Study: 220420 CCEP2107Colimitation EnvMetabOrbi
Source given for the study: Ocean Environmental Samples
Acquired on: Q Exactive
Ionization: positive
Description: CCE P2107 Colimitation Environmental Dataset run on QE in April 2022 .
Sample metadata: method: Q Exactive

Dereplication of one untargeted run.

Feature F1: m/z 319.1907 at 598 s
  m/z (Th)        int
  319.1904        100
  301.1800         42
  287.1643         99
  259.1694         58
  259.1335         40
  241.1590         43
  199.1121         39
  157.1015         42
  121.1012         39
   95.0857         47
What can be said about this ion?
Ion formula C19H27O4+; adduct and structure open.
Peak formulas, by exact mass: m/z 319.1904 C19H27O4+ precursor; m/z 301.1800 C19H25O3+ (H2O lost); m/z 287.1643 C18H23O3+ (CH4O lost); m/z 259.1694 C17H23O2+ (C2H4O2 lost); m/z 259.1335 C16H19O3+ (C3H8O lost); m/z 241.1590 C17H21O+ (C2H6O3 lost); m/z 199.1121 C14H15O+ (C5H12O3 lost); m/z 157.1015 C12H13+ (C7H14O4 lost); m/z 121.1012 C9H13+ (C10H14O4 lost); m/z 95.0857 C7H11+

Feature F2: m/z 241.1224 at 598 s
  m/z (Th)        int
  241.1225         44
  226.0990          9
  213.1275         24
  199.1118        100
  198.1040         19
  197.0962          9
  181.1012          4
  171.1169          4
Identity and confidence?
Ion formula C16H17O2+; adduct and structure open.
Peak formulas, by exact mass: m/z 241.1225 C16H17O2+ precursor; m/z 213.1275 C15H17O+ (CO lost); m/z 199.1118 C14H15O+ (C2H2O lost); m/z 198.1040 C14H14O+•; m/z 197.0962 C14H13O+ (C2H4O lost)

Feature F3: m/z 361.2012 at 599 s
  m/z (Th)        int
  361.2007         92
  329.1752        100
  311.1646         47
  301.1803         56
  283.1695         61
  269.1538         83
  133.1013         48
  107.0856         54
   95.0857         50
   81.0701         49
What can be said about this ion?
Ion formula C21H29O5+; adduct and structure open.
Peak formulas, by exact mass: m/z 361.2007 C21H29O5+ precursor; m/z 329.1752 C20H25O4+ (CH4O lost); m/z 311.1646 C20H23O3+ (CH6O2 lost); m/z 301.1803 C19H25O3+ (C2H4O2 lost); m/z 283.1695 C19H23O2+ (C2H6O3 lost); m/z 269.1538 C18H21O2+ (C3H8O3 lost); m/z 133.1013 C10H13+; m/z 107.0856 C8H11+; m/z 95.0857 C7H11+; m/z 81.0701 C6H9+

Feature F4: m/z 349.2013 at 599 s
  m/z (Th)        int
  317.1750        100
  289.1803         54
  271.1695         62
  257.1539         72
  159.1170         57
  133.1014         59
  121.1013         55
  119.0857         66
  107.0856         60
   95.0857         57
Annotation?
Ion formula C20H29O5+; adduct and structure open.
Peak formulas, by exact mass: m/z 317.1750 C19H25O4+ (CH4O lost); m/z 289.1803 C18H25O3+ (C2H4O2 lost); m/z 271.1695 C18H23O2+ (C2H6O3 lost); m/z 257.1539 C17H21O2+ (C3H8O3 lost); m/z 159.1170 C12H15+ (C8H14O5 lost); m/z 133.1014 C10H13+; m/z 121.1013 C9H13+; m/z 119.0857 C9H11+; m/z 107.0856 C8H11+; m/z 95.0857 C7H11+

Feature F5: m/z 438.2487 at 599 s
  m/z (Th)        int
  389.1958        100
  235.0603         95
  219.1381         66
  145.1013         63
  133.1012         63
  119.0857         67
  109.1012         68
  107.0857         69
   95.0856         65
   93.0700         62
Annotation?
Ion C23H36NO7+, likely [M+NH4]+ of C23H32O7; structure open.
Peak formulas, by exact mass: m/z 389.1958 C22H29O6+ (CH7NO lost); m/z 235.0603 C12H11O5+; m/z 219.1381 C14H19O2+; m/z 145.1013 C11H13+; m/z 133.1012 C10H13+; m/z 119.0857 C9H11+; m/z 109.1012 C8H13+; m/z 107.0857 C8H11+; m/z 95.0856 C7H11+; m/z 93.0700 C7H9+

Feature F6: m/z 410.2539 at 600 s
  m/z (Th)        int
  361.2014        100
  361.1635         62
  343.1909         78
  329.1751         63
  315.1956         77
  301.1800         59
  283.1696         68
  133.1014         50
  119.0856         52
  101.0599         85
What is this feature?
Ion C22H36NO6+, likely [M+NH4]+ of C22H32O6; structure open.
Peak formulas, by exact mass: m/z 361.2014 C21H29O5+ (CH7NO lost); m/z 343.1909 C21H27O4+ (CH9NO2 lost); m/z 329.1751 C20H25O4+ (C2H11NO2 lost); m/z 315.1956 C20H27O3+ (C2H9NO3 lost); m/z 301.1800 C19H25O3+ (C3H11NO3 lost); m/z 283.1696 C19H23O2+ (C3H13NO4 lost); m/z 133.1014 C10H13+; m/z 119.0856 C9H11+; m/z 101.0599 C5H9O2+

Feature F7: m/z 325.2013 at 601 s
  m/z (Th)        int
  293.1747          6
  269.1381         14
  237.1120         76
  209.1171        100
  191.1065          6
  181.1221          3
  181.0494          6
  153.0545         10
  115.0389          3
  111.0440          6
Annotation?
Best ion formula, uncertain: C18H29O5+.
Peak formulas, by exact mass: m/z 293.1747 C17H25O4+ (CH4O lost); m/z 269.1381 C14H21O5+ (C4H8 lost); m/z 237.1120 C13H17O4+ (C5H12O lost); m/z 209.1171 C12H17O3+ (C6H12O2 lost); m/z 191.1065 C12H15O2+ (C6H14O3 lost); m/z 181.0494 C9H9O4+ (C9H20O lost); m/z 153.0545 C8H9O3+ (C10H20O2 lost); m/z 111.0440 C6H7O2+

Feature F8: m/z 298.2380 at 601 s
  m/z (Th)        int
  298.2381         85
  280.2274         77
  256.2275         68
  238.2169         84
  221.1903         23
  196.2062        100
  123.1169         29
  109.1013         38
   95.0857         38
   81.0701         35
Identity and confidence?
Ion formula C17H32NO3+; adduct and structure open.
Peak formulas, by exact mass: m/z 298.2381 C17H32NO3+ precursor; m/z 280.2274 C17H30NO2+ (H2O lost); m/z 256.2275 C15H30NO2+ (C2H2O lost); m/z 238.2169 C15H28NO+ (C2H4O2 lost); m/z 221.1903 C15H25O+ (C2H7NO2 lost); m/z 196.2062 C13H26N+ (C4H6O3 lost); m/z 123.1169 C9H15+ (C8H17NO3 lost); m/z 109.1013 C8H13+ (C9H19NO3 lost); m/z 95.0857 C7H11+; m/z 81.0701 C6H9+

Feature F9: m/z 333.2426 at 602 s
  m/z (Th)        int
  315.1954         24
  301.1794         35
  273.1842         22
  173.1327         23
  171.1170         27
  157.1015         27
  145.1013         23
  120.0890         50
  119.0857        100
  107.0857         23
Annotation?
Ion formula C21H33O3+; adduct and structure open.
Ranked candidates for C21H32O3 [M+H]+: 21-Hydroxypregnenolone, CC12CCC(O)CC1=CCC1C2CCC2(C)C(C(=O)CO)CCC12, p=23%; Androstenediol 3-acetate, CC(=O)OC1CCC2(C)C(=CCC3C2CCC2(C)C(O)CCC32)C1, p=6%; CC12CCC(O)CC1=CCC1C2CCC2(C)C1CCC21OCCO1, p=5%; not listed, p=66%
Peak formulas, by exact mass: m/z 173.1327 C13H17+ (C8H16O3 lost); m/z 171.1170 C13H15+ (C8H18O3 lost); m/z 157.1015 C12H13+ (C9H20O3 lost); m/z 145.1013 C11H13+ (C10H20O3 lost); m/z 119.0857 C9H11+; m/z 107.0857 C8H11+

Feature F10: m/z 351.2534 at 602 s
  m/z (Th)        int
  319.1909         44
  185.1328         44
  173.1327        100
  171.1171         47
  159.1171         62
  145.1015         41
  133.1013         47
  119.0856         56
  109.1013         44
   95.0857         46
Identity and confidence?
Ion C21H35O4+, likely [M+H]+ of C21H34O4; structure open.
Peak formulas, by exact mass: m/z 185.1328 C14H17+ (C7H18O4 lost); m/z 173.1327 C13H17+ (C8H18O4 lost); m/z 171.1171 C13H15+ (C8H20O4 lost); m/z 159.1171 C12H15+ (C9H20O4 lost); m/z 145.1015 C11H13+; m/z 133.1013 C10H13+; m/z 119.0856 C9H11+; m/z 109.1013 C8H13+; m/z 95.0857 C7H11+

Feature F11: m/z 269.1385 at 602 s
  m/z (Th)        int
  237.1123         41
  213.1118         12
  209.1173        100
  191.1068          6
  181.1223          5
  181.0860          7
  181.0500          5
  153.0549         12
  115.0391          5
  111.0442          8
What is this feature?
Ion C14H21O5+, likely [M+H]+ of C14H20O5; structure open.
Ranked candidates for C14H20O5 [M+H]+: methyl 5-(4,4-dimethyl-2,6-dioxocyclohexyl)-5-oxopentanoate, COC(=O)CCCC(=O)C1C(=O)CC(C)(C)CC1=O, p=17%; COC(=O)CC1CCOC(=O)C12CC(C)(C)CC2=O, p=12%; COC(=O)CCC(O)=C1C(=O)CC(C)(C)C(C)C1=O (in silico), p=4%; not listed, p=67%
Peak formulas, by exact mass: m/z 237.1123 C13H17O4+ (CH4O lost); m/z 213.1118 C11H17O4+ (C3H4O lost); m/z 209.1173 C12H17O3+ (C2H4O2 lost); m/z 191.1068 C12H15O2+ (C2H6O3 lost); m/z 181.1223 C11H17O2+ (C3H4O3 lost); m/z 181.0860 C10H13O3+ (C4H8O2 lost); m/z 181.0500 C9H9O4+ (C5H12O lost); m/z 153.0549 C8H9O3+ (C6H12O2 lost); m/z 115.0391 C5H7O3+ (C9H14O2 lost); m/z 111.0442 C6H7O2+ (C8H14O3 lost)

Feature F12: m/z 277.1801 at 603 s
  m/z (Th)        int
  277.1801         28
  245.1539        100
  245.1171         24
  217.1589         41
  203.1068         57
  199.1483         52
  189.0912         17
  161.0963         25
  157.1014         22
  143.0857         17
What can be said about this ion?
Ion formula C17H25O3+; adduct and structure open.
Peak formulas, by exact mass: m/z 277.1801 C17H25O3+ precursor; m/z 245.1539 C16H21O2+ (CH4O lost); m/z 217.1589 C15H21O+ (C2H4O2 lost); m/z 203.1068 C13H15O2+ (C4H10O lost); m/z 199.1483 C15H19+ (C2H6O3 lost); m/z 189.0912 C12H13O2+ (C5H12O lost); m/z 161.0963 C11H13O+ (C6H12O2 lost); m/z 157.1014 C12H13+ (C5H12O3 lost); m/z 143.0857 C11H11+ (C6H14O3 lost)

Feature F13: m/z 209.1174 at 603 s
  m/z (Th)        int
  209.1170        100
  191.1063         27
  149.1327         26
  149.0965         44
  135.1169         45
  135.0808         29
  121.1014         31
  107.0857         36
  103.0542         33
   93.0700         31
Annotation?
Ion formula C12H17O3+; adduct and structure open.
Peak formulas, by exact mass: m/z 209.1170 C12H17O3+ precursor; m/z 191.1063 C12H15O2+ (H2O lost); m/z 149.0965 C10H13O+ (C2H4O2 lost); m/z 135.1169 C10H15+ (C2H2O3 lost); m/z 135.0808 C9H11O+ (C3H6O2 lost); m/z 121.1014 C9H13+ (C3H4O3 lost); m/z 107.0857 C8H11+ (C4H6O3 lost); m/z 103.0542 C8H7+ (C4H10O3 lost); m/z 93.0700 C7H9+ (C5H8O3 lost)

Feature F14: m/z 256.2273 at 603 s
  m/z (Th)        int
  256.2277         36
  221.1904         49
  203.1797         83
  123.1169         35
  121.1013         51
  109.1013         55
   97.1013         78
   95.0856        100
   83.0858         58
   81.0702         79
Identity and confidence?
Ion formula C15H30NO2+; adduct and structure open.
Peak formulas, by exact mass: m/z 256.2277 C15H30NO2+ precursor; m/z 221.1904 C15H25O+ (H2O + NH3 lost); m/z 203.1797 C15H23+ (2 H2O + NH3 lost); m/z 123.1169 C9H15+ (C6H15NO2 lost); m/z 121.1013 C9H13+ (C6H17NO2 lost); m/z 109.1013 C8H13+ (C7H17NO2 lost); m/z 97.1013 C7H13+ (C8H17NO2 lost); m/z 95.0856 C7H11+ (C8H19NO2 lost); m/z 83.0858 C6H11+ (C9H19NO2 lost); m/z 81.0702 C6H9+ (C9H21NO2 lost)

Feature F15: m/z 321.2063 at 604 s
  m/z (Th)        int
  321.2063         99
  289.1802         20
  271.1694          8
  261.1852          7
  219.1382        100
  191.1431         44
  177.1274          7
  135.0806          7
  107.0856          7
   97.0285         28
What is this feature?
Ion formula C19H29O4+; adduct and structure open.
Peak formulas, by exact mass: m/z 321.2063 C19H29O4+ precursor; m/z 289.1802 C18H25O3+ (CH4O lost); m/z 271.1694 C18H23O2+ (CH6O2 lost); m/z 261.1852 C17H25O2+ (C2H4O2 lost); m/z 219.1382 C14H19O2+ (C5H10O2 lost); m/z 191.1431 C13H19O+ (C6H10O3 lost); m/z 177.1274 C12H17O+ (C7H12O3 lost); m/z 135.0806 C9H11O+ (C10H18O3 lost); m/z 107.0856 C8H11+; m/z 97.0285 C5H5O2+

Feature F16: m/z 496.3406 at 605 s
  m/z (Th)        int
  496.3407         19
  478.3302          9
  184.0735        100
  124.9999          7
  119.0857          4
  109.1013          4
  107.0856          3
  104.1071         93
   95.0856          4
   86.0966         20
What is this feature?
lysophosphatidylcholine; LPC 16:0; C24H50NO7P; [M+H]+. The spectrum gives chain length, not branching or attachment site.
Peak formulas, by exact mass: m/z 496.3407 C24H51NO7P+ precursor; m/z 478.3302 C24H49NO6P+ (H2O lost); m/z 184.0735 C5H15NO4P+; m/z 124.9999 C2H6O4P+; m/z 104.1071 C5H14NO+; m/z 95.0856 C7H11+; m/z 86.0966 C5H12N+

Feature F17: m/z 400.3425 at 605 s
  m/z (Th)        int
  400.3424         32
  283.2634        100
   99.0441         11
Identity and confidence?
Ion formula C23H46NO4+; adduct and structure open.
Peak formulas, by exact mass: m/z 400.3424 C23H46NO4+ precursor; m/z 283.2634 C18H35O2+ (C5H11NO2 lost); m/z 99.0441 C5H7O2+

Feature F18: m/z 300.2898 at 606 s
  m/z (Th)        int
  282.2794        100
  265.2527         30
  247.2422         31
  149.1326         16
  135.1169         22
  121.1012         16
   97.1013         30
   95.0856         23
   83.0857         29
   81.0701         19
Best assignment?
Ion formula C18H38NO2+; adduct and structure open.
Peak formulas, by exact mass: m/z 282.2794 C18H36NO+ (H2O lost); m/z 265.2527 C18H33O+ (H2O + NH3 lost); m/z 247.2422 C18H31+ (2 H2O + NH3 lost); m/z 149.1326 C11H17+ (C7H21NO2 lost); m/z 135.1169 C10H15+ (C8H23NO2 lost); m/z 121.1012 C9H13+ (C9H25NO2 lost); m/z 97.1013 C7H13+; m/z 95.0856 C7H11+; m/z 83.0857 C6H11+; m/z 81.0701 C6H9+

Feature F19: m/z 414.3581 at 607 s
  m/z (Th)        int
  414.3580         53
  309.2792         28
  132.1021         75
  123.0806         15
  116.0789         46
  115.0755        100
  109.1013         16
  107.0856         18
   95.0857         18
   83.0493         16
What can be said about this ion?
Ion formula C24H48NO4+; adduct and structure open. Class: Fatty Acyls.
Peak formulas, by exact mass: m/z 414.3580 C24H48NO4+ precursor; m/z 309.2792 C20H37O2+ (C4H11NO2 lost); m/z 132.1021 C6H14NO2+; m/z 123.0806 C8H11O+; m/z 115.0755 C6H11O2+; m/z 109.1013 C8H13+; m/z 107.0856 C8H11+; m/z 95.0857 C7H11+; m/z 83.0493 C5H7O+

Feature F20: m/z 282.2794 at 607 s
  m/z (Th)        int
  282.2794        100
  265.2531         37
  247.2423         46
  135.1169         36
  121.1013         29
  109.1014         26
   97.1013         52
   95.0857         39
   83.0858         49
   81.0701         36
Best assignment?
Ion formula C18H36NO+; adduct and structure open. Class: Fatty Acyls.
Peak formulas, by exact mass: m/z 282.2794 C18H36NO+ precursor; m/z 265.2531 C18H33O+ (NH3 lost); m/z 247.2423 C18H31+ (H2O + NH3 lost); m/z 135.1169 C10H15+ (C8H21NO lost); m/z 121.1013 C9H13+ (C9H23NO lost); m/z 109.1014 C8H13+ (C10H23NO lost); m/z 97.1013 C7H13+ (C11H23NO lost); m/z 95.0857 C7H11+ (C11H25NO lost); m/z 83.0858 C6H11+ (C12H25NO lost); m/z 81.0701 C6H9+

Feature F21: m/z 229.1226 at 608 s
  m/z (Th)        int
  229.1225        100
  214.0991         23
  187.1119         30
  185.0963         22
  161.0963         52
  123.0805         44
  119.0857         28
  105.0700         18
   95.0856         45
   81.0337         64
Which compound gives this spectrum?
Ion formula C15H17O2+; adduct and structure open.
Peak formulas, by exact mass: m/z 229.1225 C15H17O2+ precursor; m/z 214.0991 C14H14O2+•; m/z 187.1119 C13H15O+ (C2H2O lost); m/z 185.0963 C13H13O+ (C2H4O lost); m/z 161.0963 C11H13O+ (C4H4O lost); m/z 123.0805 C8H11O+ (C7H6O lost); m/z 119.0857 C9H11+ (C6H6O2 lost); m/z 105.0700 C8H9+ (C7H8O2 lost); m/z 95.0856 C7H11+ (C8H6O2 lost); m/z 81.0337 C5H5O+ (C10H12O lost)

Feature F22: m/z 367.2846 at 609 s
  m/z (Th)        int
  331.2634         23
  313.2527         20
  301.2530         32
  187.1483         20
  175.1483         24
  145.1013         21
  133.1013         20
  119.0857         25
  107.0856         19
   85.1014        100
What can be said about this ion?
Ion formula C22H39O4+; adduct and structure open.
Peak formulas, by exact mass: m/z 331.2634 C22H35O2+ (2 H2O lost); m/z 313.2527 C22H33O+ (3 H2O lost); m/z 301.2530 C21H33O+ (CH6O3 lost); m/z 187.1483 C14H19+ (C8H20O4 lost); m/z 175.1483 C13H19+ (C9H20O4 lost); m/z 145.1013 C11H13+; m/z 133.1013 C10H13+; m/z 119.0857 C9H11+; m/z 107.0856 C8H11+; m/z 85.1014 C6H13+

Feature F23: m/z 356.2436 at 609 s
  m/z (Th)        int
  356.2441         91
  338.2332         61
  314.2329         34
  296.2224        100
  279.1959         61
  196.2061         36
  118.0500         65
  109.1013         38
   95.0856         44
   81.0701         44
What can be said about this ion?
Ion formula C19H34NO5+; adduct and structure open.
Peak formulas, by exact mass: m/z 356.2441 C19H34NO5+ precursor; m/z 338.2332 C19H32NO4+ (H2O lost); m/z 314.2329 C17H32NO4+ (C2H2O lost); m/z 296.2224 C17H30NO3+ (C2H4O2 lost); m/z 279.1959 C17H27O3+ (C2H7NO2 lost); m/z 196.2061 C13H26N+ (C6H8O5 lost); m/z 118.0500 C4H8NO3+; m/z 109.1013 C8H13+; m/z 95.0856 C7H11+; m/z 81.0701 C6H9+

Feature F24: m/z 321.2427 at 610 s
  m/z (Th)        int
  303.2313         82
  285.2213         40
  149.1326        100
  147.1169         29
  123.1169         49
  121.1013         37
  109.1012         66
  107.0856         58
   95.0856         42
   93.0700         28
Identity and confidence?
Ion C20H33O3+, likely [M+H]+ of C20H32O3; structure open. Class: Prenol lipids.
Peak formulas, by exact mass: m/z 303.2313 C20H31O2+ (H2O lost); m/z 285.2213 C20H29O+ (2 H2O lost); m/z 149.1326 C11H17+ (C9H16O3 lost); m/z 147.1169 C11H15+ (C9H18O3 lost); m/z 123.1169 C9H15+ (C11H18O3 lost); m/z 121.1013 C9H13+; m/z 109.1012 C8H13+; m/z 107.0856 C8H11+; m/z 95.0856 C7H11+; m/z 93.0700 C7H9+

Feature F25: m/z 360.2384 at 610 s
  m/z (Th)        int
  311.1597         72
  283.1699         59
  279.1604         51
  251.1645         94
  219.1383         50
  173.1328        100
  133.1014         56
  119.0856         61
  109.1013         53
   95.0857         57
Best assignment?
Ion C18H34NO6+, likely [M+NH4]+ of C18H30O6; structure open.
Peak formulas, by exact mass: m/z 251.1645 C15H23O3+ (C3H11NO3 lost); m/z 173.1328 C13H17+ (C5H17NO6 lost); m/z 133.1014 C10H13+; m/z 119.0856 C9H11+; m/z 109.1013 C8H13+; m/z 95.0857 C7H11+

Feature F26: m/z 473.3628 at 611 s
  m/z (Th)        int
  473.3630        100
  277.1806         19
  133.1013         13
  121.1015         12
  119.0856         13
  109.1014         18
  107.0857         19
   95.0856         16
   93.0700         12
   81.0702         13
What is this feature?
Ion formula C30H49O4+; adduct and structure open.
Peak formulas, by exact mass: m/z 473.3630 C30H49O4+ precursor; m/z 277.1806 C17H25O3+ (C13H24O lost); m/z 133.1013 C10H13+; m/z 121.1015 C9H13+; m/z 119.0856 C9H11+; m/z 109.1014 C8H13+; m/z 107.0857 C8H11+; m/z 95.0856 C7H11+; m/z 93.0700 C7H9+; m/z 81.0702 C6H9+

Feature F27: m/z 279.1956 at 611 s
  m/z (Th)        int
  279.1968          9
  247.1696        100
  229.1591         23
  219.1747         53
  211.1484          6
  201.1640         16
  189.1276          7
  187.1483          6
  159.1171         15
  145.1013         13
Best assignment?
Ion formula C17H27O3+; adduct and structure open.
Peak formulas, by exact mass: m/z 279.1968 C17H27O3+ precursor; m/z 247.1696 C16H23O2+ (CH4O lost); m/z 229.1591 C16H21O+ (CH6O2 lost); m/z 219.1747 C15H23O+ (C2H4O2 lost); m/z 211.1484 C16H19+ (CH8O3 lost); m/z 201.1640 C15H21+ (C2H6O3 lost); m/z 189.1276 C13H17O+ (C4H10O2 lost); m/z 187.1483 C14H19+ (C3H8O3 lost); m/z 159.1171 C12H15+ (C5H12O3 lost); m/z 145.1013 C11H13+ (C6H14O3 lost)

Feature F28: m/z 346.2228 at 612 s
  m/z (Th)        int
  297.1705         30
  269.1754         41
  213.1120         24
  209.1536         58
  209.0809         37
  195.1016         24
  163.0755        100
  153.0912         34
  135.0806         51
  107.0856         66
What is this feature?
Ion C17H32NO6+, likely [M+NH4]+ of C17H28O6; structure open.
Peak formulas, by exact mass: m/z 297.1705 C16H25O5+ (CH7NO lost); m/z 269.1754 C15H25O4+ (C2H7NO2 lost); m/z 213.1120 C11H17O4+ (C6H15NO2 lost); m/z 209.1536 C13H21O2+ (C4H11NO4 lost); m/z 163.0755 C10H11O2+ (C7H21NO4 lost); m/z 153.0912 C9H13O2+ (C8H19NO4 lost); m/z 135.0806 C9H11O+; m/z 107.0856 C8H11+

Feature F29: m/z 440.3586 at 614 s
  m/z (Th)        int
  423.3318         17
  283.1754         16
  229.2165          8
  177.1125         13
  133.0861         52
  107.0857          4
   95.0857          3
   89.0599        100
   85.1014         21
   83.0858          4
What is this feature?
Ion C22H50NO7+, likely [M+NH4]+ of C22H46O7; structure open. Class: Organooxygen compounds.
Ranked candidates for C22H46O7 [M+NH4]+: CCCCCCCCCCOCCOCCOCCOCCOCCOCCO, p=44%; CC(C)CCCCCCCOCCOCCOCCOCCOCCOCCO, p=5%; not listed, p=51%
Peak formulas, by exact mass: m/z 423.3318 C22H47O7+ (NH3 lost); m/z 283.1754 C12H27O7+ (C10H23N lost); m/z 229.2165 C14H29O2+; m/z 177.1125 C8H17O4+; m/z 133.0861 C6H13O3+; m/z 89.0599 C4H9O2+; m/z 85.1014 C6H13+

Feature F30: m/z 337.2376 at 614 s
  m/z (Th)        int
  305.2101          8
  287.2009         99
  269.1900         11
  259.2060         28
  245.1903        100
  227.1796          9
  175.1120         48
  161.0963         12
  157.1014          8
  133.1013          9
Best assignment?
Ion formula C20H33O4+; adduct and structure open.
Peak formulas, by exact mass: m/z 287.2009 C19H27O2+ (CH6O2 lost); m/z 269.1900 C19H25O+ (CH8O3 lost); m/z 259.2060 C18H27O+ (C2H6O3 lost); m/z 245.1903 C17H25O+ (C3H8O3 lost); m/z 227.1796 C17H23+ (C3H10O4 lost); m/z 175.1120 C12H15O+ (C8H18O3 lost); m/z 161.0963 C11H13O+ (C9H20O3 lost); m/z 157.1014 C12H13+ (C8H20O4 lost); m/z 133.1013 C10H13+

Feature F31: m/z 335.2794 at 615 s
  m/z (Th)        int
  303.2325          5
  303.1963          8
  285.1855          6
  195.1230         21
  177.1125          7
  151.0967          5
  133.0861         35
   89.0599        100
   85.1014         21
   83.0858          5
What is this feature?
Ion C18H39O5+, likely [M+H]+ of C18H38O5; structure open. Class: Organooxygen compounds.
Ranked candidates for C18H38O5 [M+H]+: 2-[2-[2-(2-decoxyethoxy)ethoxy]ethoxy]ethanol, CCCCCCCCCCOCCOCCOCCOCCO, p=30%; 2-[2-[2-[2-(3-methylnonoxy)ethoxy]ethoxy]ethoxy]ethanol, CCCCCCC(C)CCOCCOCCOCCOCCO, p=7%; 2-[2-[2-[2-(8-methylnonoxy)ethoxy]ethoxy]ethoxy]ethanol, CC(C)CCCCCCCOCCOCCOCCOCCO, p=6%; 2-[2-[2-[2-(7-methylnonoxy)ethoxy]ethoxy]ethoxy]ethanol, CCC(C)CCCCCCOCCOCCOCCOCCO, p=3%; not listed, p=54%
Peak formulas, by exact mass: m/z 195.1230 C8H19O5+ (C10H20 lost); m/z 151.0967 C6H15O4+ (C12H24O lost); m/z 85.1014 C6H13+; m/z 83.0858 C6H11+

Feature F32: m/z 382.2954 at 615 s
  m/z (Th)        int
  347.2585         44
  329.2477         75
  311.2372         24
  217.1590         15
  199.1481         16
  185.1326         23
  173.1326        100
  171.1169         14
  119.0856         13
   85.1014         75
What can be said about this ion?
Ion formula C22H40NO4+; adduct and structure open.
Peak formulas, by exact mass: m/z 347.2585 C22H35O3+ (H2O + NH3 lost); m/z 329.2477 C22H33O2+ (2 H2O + NH3 lost); m/z 311.2372 C22H31O+ (H9NO3 lost); m/z 199.1481 C15H19+ (C7H21NO4 lost); m/z 185.1326 C14H17+ (C8H23NO4 lost); m/z 173.1326 C13H17+; m/z 171.1169 C13H15+; m/z 119.0856 C9H11+; m/z 85.1014 C6H13+

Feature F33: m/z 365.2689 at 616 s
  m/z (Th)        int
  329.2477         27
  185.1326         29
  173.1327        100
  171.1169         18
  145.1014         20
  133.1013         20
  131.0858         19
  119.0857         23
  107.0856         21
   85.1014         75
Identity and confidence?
Ion formula C22H37O4+; adduct and structure open.
Peak formulas, by exact mass: m/z 329.2477 C22H33O2+ (2 H2O lost); m/z 185.1326 C14H17+ (C8H20O4 lost); m/z 173.1327 C13H17+ (C9H20O4 lost); m/z 171.1169 C13H15+ (C9H22O4 lost); m/z 145.1014 C11H13+; m/z 133.1013 C10H13+; m/z 131.0858 C10H11+; m/z 119.0857 C9H11+; m/z 107.0856 C8H11+; m/z 85.1014 C6H13+

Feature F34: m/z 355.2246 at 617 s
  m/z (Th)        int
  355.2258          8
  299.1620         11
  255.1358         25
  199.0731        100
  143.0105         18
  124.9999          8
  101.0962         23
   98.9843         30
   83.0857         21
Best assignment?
Ion C16H36O6P+, likely [M+H]+ of C16H35O6P; structure open. Class: Organic phosphoric acids and derivatives.
Ranked candidates for C16H35O6P [M+H]+: CCCCOCCOP(=O)(OCCCC)OCCOCCCC (in silico), p=22%; not listed, p=78%
Peak formulas, by exact mass: m/z 355.2258 C16H36O6P+ precursor; m/z 299.1620 C12H28O6P+ (C4H8 lost); m/z 255.1358 C10H24O5P+ (C6H12O lost); m/z 199.0731 C6H16O5P+ (C10H20O lost); m/z 143.0105 C2H8O5P+; m/z 124.9999 C2H6O4P+; m/z 101.0962 C6H13O+; m/z 98.9843 H4O4P+; m/z 83.0857 C6H11+

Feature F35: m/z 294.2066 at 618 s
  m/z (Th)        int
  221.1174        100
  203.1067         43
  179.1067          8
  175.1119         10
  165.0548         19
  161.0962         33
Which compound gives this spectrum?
Ion formula C17H28NO3+; adduct and structure open. Class: Benzene and substituted derivatives.
Peak formulas, by exact mass: m/z 221.1174 C13H17O3+ (C4H11N lost); m/z 179.1067 C11H15O2+ (C6H13NO lost); m/z 175.1119 C12H15O+ (C5H13NO2 lost); m/z 165.0548 C9H9O3+ (C8H19N lost); m/z 161.0962 C11H13O+ (C6H15NO2 lost)

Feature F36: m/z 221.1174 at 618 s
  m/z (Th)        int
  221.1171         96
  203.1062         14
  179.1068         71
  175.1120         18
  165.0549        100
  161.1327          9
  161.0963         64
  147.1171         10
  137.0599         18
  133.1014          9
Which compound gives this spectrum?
Ion formula C13H17O3+; adduct and structure open.
Peak formulas, by exact mass: m/z 221.1171 C13H17O3+ precursor; m/z 203.1062 C13H15O2+ (H2O lost); m/z 179.1068 C11H15O2+ (C2H2O lost); m/z 175.1120 C12H15O+ (CH2O2 lost); m/z 165.0549 C9H9O3+ (C4H8 lost); m/z 161.0963 C11H13O+ (C2H4O2 lost); m/z 147.1171 C11H15+ (C2H2O3 lost); m/z 137.0599 C8H9O2+ (C5H8O lost); m/z 133.1014 C10H13+ (C3H4O3 lost)

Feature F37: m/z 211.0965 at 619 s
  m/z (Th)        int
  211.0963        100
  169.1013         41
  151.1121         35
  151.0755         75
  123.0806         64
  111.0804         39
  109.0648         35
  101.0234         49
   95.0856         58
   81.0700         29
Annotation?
Ion formula C11H15O4+; adduct and structure open.
Peak formulas, by exact mass: m/z 211.0963 C11H15O4+ precursor; m/z 151.0755 C9H11O2+ (C2H4O2 lost); m/z 123.0806 C8H11O+ (C3H4O3 lost); m/z 111.0804 C7H11O+ (C4H4O3 lost); m/z 109.0648 C7H9O+ (C4H6O3 lost); m/z 101.0234 C4H5O3+ (C7H10O lost); m/z 95.0856 C7H11+ (C4H4O4 lost); m/z 81.0700 C6H9+ (C5H6O4 lost)

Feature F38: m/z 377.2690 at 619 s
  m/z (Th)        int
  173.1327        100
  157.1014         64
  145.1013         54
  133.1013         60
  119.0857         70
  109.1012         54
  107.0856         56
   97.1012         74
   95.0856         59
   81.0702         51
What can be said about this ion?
Ion C23H37O4+, likely [M+H]+ of C23H36O4; structure open.
Peak formulas, by exact mass: m/z 173.1327 C13H17+; m/z 157.1014 C12H13+; m/z 145.1013 C11H13+; m/z 133.1013 C10H13+; m/z 119.0857 C9H11+; m/z 109.1012 C8H13+; m/z 107.0856 C8H11+; m/z 97.1012 C7H13+; m/z 95.0856 C7H11+; m/z 81.0702 C6H9+
